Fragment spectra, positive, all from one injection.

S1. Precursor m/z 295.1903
TALL (over 33%)	295.188 [C17H27O4+ (precursor)], 277.178, 259.170 [C17H23O2+ (loss of 2 H2O)], 209.118 [C12H17O3+ (loss of C5H10O)], 195.102 [C11H15O3+ (loss of C6H12O)], 183.102 [C10H15O3+ (loss of C7H12O)], 167.107 [C10H15O2+ (loss of C7H12O2)], 165.092 [C10H13O2+ (loss of C7H14O2)], 153.091 [C9H13O2+ (loss of C8H14O2)], 151.112 [C10H15O+ (loss of C7H12O3)], 149.096 [C10H13O+ (loss of C7H14O3)], 139.075 [C8H11O2+ (loss of C9H16O2)], 137.096 [C9H13O+ (loss of C8H14O3)], 133.101 [C10H13+ (loss of C7H14O4)], 125.096 [C8H13O+ (loss of C9H14O3)], 125.060 [C7H9O2+ (loss of C10H18O2)], 123.081 [C8H11O+ (loss of C9H16O3)], 121.102 [C9H13+ (loss of C8H14O4)], 111.080 [C7H11O+ (loss of C10H16O3)], 109.101 [C8H13+ (loss of C9H14O4)], 109.065 [C7H9O+ (loss of C10H18O3)], 107.086 [C8H11+ (loss of C9H16O4)], 101.060 [C5H9O2+ (loss of C12H18O2)], 99.044 [C5H7O2+ (loss of C12H20O2)], 95.086 [C7H11+], 93.070 [C7H9+], 81.070 [C6H9+]
MEDIUM (8 to 33%)	177.091 [C11H13O2+ (loss of C6H14O2)], 155.107 [C9H15O2+ (loss of C8H12O2)], 139.112 [C9H15O+ (loss of C8H12O3)], 135.081 [C9H11O+ (loss of C8H16O3)], 129.091 [C7H13O2+ (loss of C10H14O2)], 127.112 [C8H15O+ (loss of C9H12O3)], 127.075 [C7H11O2+ (loss of C10H16O2)], 119.086 [C9H11+ (loss of C8H16O4)], 83.049 [C5H7O+]
Call: The ion is C17H27O4+. RT = 3.2 min

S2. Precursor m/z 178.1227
TALL (over 33%)	178.123 [C11H16NO+ (precursor)], 119.049 [C8H7O+ (loss of C3H9N)]
MEDIUM (8 to 33%)	91.054 [C7H7+ (loss of C4H9NO)], 58.066 [C3H8N+ (loss of C8H8O)]
SHORT (up to 8%)	161.060, 149.024, 147.045, 120.053, 105.070, 88.022, 59.073, 55.018
Call: The ion is C11H16NO+. Likely class: Benzene and substituted derivatives. RT = 3.1 min.
Candidates for C11H16NO [M]+, with the chance of each: (3-formylphenyl)methyl-trimethylazanium, C[N+](C)(C)Cc1cccc(C=O)c1: 0.31 | (2-formylphenyl)methyl-trimethylazanium, C[N+](C)(C)Cc1ccccc1C=O: 0.27 | trimethyl(phenacyl)azanium, C[N+](C)(C)CC(=O)c1ccccc1: 0.16 | (4-formylphenyl)methyl-trimethylazanium, C[N+](C)(C)Cc1ccc(C=O)cc1: 0.04 | not listed: 0.22

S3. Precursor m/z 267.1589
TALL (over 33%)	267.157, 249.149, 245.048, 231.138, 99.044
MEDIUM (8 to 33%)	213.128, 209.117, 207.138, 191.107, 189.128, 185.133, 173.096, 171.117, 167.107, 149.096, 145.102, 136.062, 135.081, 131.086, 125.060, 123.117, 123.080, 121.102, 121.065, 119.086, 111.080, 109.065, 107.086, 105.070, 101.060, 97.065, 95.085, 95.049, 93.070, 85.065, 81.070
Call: Unassigned. RT = 3.0 min

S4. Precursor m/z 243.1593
TALL (over 33%)	243.160 [C13H23O4+ (precursor)], 196.133, 187.133 [C10H19O3+ (loss of C3H4O)], 133.101 [C10H13+ (loss of C3H10O4)], 123.117 [C9H15+ (loss of C4H8O4)], 81.070 [C6H9+ (loss of C7H14O4)]
MEDIUM (8 to 33%)	197.137, 168.138, 151.112 [C10H15O+ (loss of C3H8O3)], 111.081 [C7H11O+ (loss of C6H12O3)], 95.086 [C7H11+ (loss of C6H12O4)], 93.070 [C7H9+ (loss of C6H14O4)], 83.086 [C6H11+ (loss of C7H12O4)], 71.050 [C4H7O+ (loss of C9H16O3)], 67.055 [C5H7+ (loss of C8H16O4)], 59.050 [C3H7O+ (loss of C10H16O3)], 57.034 [C3H5O+ (loss of C10H18O3)]
SHORT (up to 8%)	225.150 [C13H21O3+ (loss of H2O)], 207.138 [C13H19O2+ (loss of 2 H2O)], 207.101, 179.107, 169.123 [C10H17O2+ (loss of C3H6O2)], 161.096, 141.127 [C9H17O+ (loss of C4H6O3)], 139.076 [C8H11O2+ (loss of C5H12O2)], 121.101, 119.086, 109.101 [C8H13+ (loss of C5H10O4)], 107.086 [C8H11+ (loss of C5H12O4)], 105.070 [C8H9+ (loss of C5H14O4)], 99.081 [C6H11O+ (loss of C7H12O3)], 97.101 [C7H13+ (loss of C6H10O4)], 97.065, 91.054 [C7H7+ (loss of C6H16O4)], 85.065 [C5H9O+ (loss of C8H14O3)], 55.055 [C4H7+ (loss of C9H16O4)]
Call: Likely formula C13H22O4 ([M+H]+, ion C13H23O4+). RT = 3.0 min

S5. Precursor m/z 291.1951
TALL (over 33%)	273.185 [C18H25O2+ (loss of H2O)], 147.117 [C11H15+ (loss of C7H12O3)], 145.101 [C11H13+ (loss of C7H14O3)], 137.096 [C9H13O+ (loss of C9H14O2)], 135.080 [C9H11O+ (loss of C9H16O2)], 133.101 [C10H13+ (loss of C8H14O3)], 99.044 [C5H7O2+ (loss of C13H20O)]
MEDIUM (8 to 33%)	291.195 [C18H27O3+ (precursor)], 255.175 [C18H23O+ (loss of 2 H2O)], 215.144 [C15H19O+ (loss of C3H8O2)], 205.123 [C13H17O2+ (loss of C5H10O)], 197.132 [C15H17+ (loss of C3H10O3)], 173.133 [C13H17+ (loss of C5H10O3)], 163.112 [C11H15O+ (loss of C7H12O2)], 157.101 [C12H13+ (loss of C6H14O3)], 123.080 [C8H11O+ (loss of C10H16O2)], 121.101 [C9H13+ (loss of C9H14O3)], 119.086 [C9H11+ (loss of C9H16O3)], 109.101 [C8H13+ (loss of C10H14O3)], 109.065 [C7H9O+ (loss of C11H18O2)], 107.086 [C8H11+ (loss of C10H16O3)], 105.070 [C8H9+ (loss of C10H18O3)], 95.086 [C7H11+ (loss of C11H16O3)], 81.070 [C6H9+], 71.050 [C4H7O+]
SHORT (up to 8%)	233.154 [C15H21O2+ (loss of C3H6O)], 213.164 [C16H21+ (loss of C2H6O3)], 171.117 [C13H15+ (loss of C5H12O3)], 141.091 [C8H13O2+ (loss of C10H14O)], 138.104, 131.086 [C10H11+ (loss of C8H16O3)], 121.065 [C8H9O+ (loss of C10H18O2)], 111.081 [C7H11O+ (loss of C11H16O2)], 95.049 [C6H7O+ (loss of C12H20O2)], 93.070 [C7H9+ (loss of C11H18O3)], 67.055 [C5H7+]
Call: The ion is C18H27O3+. RT = 3.2 min

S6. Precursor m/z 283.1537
TALL (over 33%)	283.153 [C15H23O5+ (precursor)], 265.143 [C15H21O4+ (loss of H2O)], 227.128 [C12H19O4+ (loss of C3H4O)], 163.112 [C11H15O+ (loss of C4H8O4)], 135.117 [C10H15+ (loss of C5H8O5)], 99.044 [C5H7O2+ (loss of C10H16O3)]
MEDIUM (8 to 33%)	247.133 [C15H19O3+ (loss of 2 H2O)], 205.122 [C13H17O2+ (loss of C2H6O3)], 187.112 [C13H15O+ (loss of C2H8O4)], 183.102 [C10H15O3+ (loss of C5H8O2)], 181.122 [C11H17O2+ (loss of C4H6O3)], 145.101 [C11H13+ (loss of C4H10O5)], 137.096 [C9H13O+ (loss of C6H10O4)], 123.080 [C8H11O+ (loss of C7H12O4)], 121.101 [C9H13+ (loss of C6H10O5)], 119.086 [C9H11+ (loss of C6H12O5)], 109.065 [C7H9O+ (loss of C8H14O4)], 107.086 [C8H11+ (loss of C7H12O5)], 107.049 [C7H7O+ (loss of C8H16O4)], 101.060 [C5H9O2+ (loss of C10H14O3)], 95.086 [C7H11+ (loss of C8H12O5)], 95.049 [C6H7O+ (loss of C9H16O4)], 93.070 [C7H9+ (loss of C8H14O5)], 81.070 [C6H9+], 79.054 [C6H7+], 71.050 [C4H7O+]
SHORT (up to 8%)	223.134 [C13H19O3+ (loss of C2H4O2)], 159.117 [C12H15+ (loss of C3H8O5)], 125.060 [C7H9O2+ (loss of C8H14O3)], 109.101 [C8H13+ (loss of C7H10O5)], 105.070 [C8H9+ (loss of C7H14O5)], 97.065 [C6H9O+ (loss of C9H14O4)], 85.065 [C5H9O+ (loss of C10H14O4)], 83.086 [C6H11+], 83.049 [C5H7O+], 67.055 [C5H7+]
Call: The ion is C15H23O5+. RT = 3.2 min

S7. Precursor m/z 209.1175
TALL (over 33%)	191.107 [C12H15O2+ (loss of H2O)], 163.112 [C11H15O+ (loss of CH2O2)], 111.081 [C7H11O+ (loss of C5H6O2)], 111.044 [C6H7O2+ (loss of C6H10O)], 84.960, 83.049 [C5H7O+ (loss of C7H10O2)]
MEDIUM (8 to 33%)	209.117 [C12H17O3+ (precursor)], 181.122 [C11H17O2+ (loss of CO)], 173.096 [C12H13O+ (loss of 2 H2O)], 153.128 [C10H17O+ (loss of C2O2)], 153.091 [C9H13O2+ (loss of C3H4O)], 149.096 [C10H13O+ (loss of C2H4O2)], 149.060 [C9H9O2+ (loss of C3H8O)], 145.101 [C11H13+ (loss of CH2O2 + H2O)], 143.997, 135.117 [C10H15+ (loss of C2H2O3)], 133.101 [C10H13+ (loss of C2H4O3)], 131.086 [C10H11+ (loss of C2H6O3)], 121.101 [C9H13+ (loss of C3H4O3)], 121.065 [C8H9O+ (loss of C4H8O2)], 119.086 [C9H11+ (loss of C3H6O3)], 109.101 [C8H13+ (loss of C4H4O3)], 109.065 [C7H9O+ (loss of C5H8O2)], 107.086 [C8H11+ (loss of C4H6O3)], 102.970, 99.081 [C6H11O+ (loss of C6H6O2)], 99.044 [C5H7O2+ (loss of C7H10O)], 97.065 [C6H9O+ (loss of C6H8O2)], 95.086 [C7H11+ (loss of C5H6O3)], 93.070 [C7H9+ (loss of C5H8O3)], 91.054 [C7H7+ (loss of C5H10O3)], 81.070 [C6H9+ (loss of C6H8O3)], 79.054 [C6H7+ (loss of C6H10O3)], 71.049 [C4H7O+ (loss of C8H10O2)], 67.055 [C5H7+ (loss of C7H10O3)], 55.018 [C3H3O+ (loss of C9H14O2)]
Call: The ion is C12H17O3+. RT = 3.0 min

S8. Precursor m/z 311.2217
TALL (over 33%)	293.211 [C18H29O3+ (loss of H2O)], 275.200 [C18H27O2+ (loss of 2 H2O)], 193.159 [C13H21O+ (loss of C5H10O3)], 189.127, 175.148 [C13H19+ (loss of C5H12O4)], 165.128 [C11H17O+ (loss of C7H14O3)], 155.107 [C9H15O2+ (loss of C9H16O2)], 151.112 [C10H15O+ (loss of C8H16O3)], 147.117 [C11H15+ (loss of C7H16O4)], 133.101 [C10H13+ (loss of C8H18O4)], 127.112 [C8H15O+ (loss of C10H16O3)], 125.096 [C8H13O+ (loss of C10H18O3)], 123.080 [C8H11O+ (loss of C10H20O3)], 121.101 [C9H13+ (loss of C9H18O4)], 121.028 [C7H5O2+ (loss of C11H26O2)], 119.086 [C9H11+ (loss of C9H20O4)], 109.101 [C8H13+], 107.086 [C8H11+], 105.070 [C8H9+], 99.081 [C6H11O+], 99.044 [C5H7O2+], 95.086 [C7H11+], 93.070 [C7H9+], 81.070 [C6H9+], 71.050 [C4H7O+]
MEDIUM (8 to 33%)	257.190 [C18H25O+ (loss of 3 H2O)], 149.096 [C10H13O+ (loss of C8H18O3)], 137.096 [C9H13O+ (loss of C9H18O3)], 135.117 [C10H15+ (loss of C8H16O4)], 131.086 [C10H11+ (loss of C8H20O4)], 127.075 [C7H11O2+ (loss of C11H20O2)], 111.081 [C7H11O+], 109.065 [C7H9O+], 101.060 [C5H9O2+], 95.049 [C6H7O+], 85.065 [C5H9O+]
Call: The ion is C18H31O4+. RT = 3.2 min

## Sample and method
Organism or sample type: Homo sapiens
MS platform: Q Exactive
Study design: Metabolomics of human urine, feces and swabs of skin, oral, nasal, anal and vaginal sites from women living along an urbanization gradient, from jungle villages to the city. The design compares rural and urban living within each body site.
Sample metadata: method: C18 positive ESI, Q Exactive; clinical group: healthy; material: nasal cavity; extract: ethanol-water (9:1)
Data set: Amerindians UrbanizationGradient
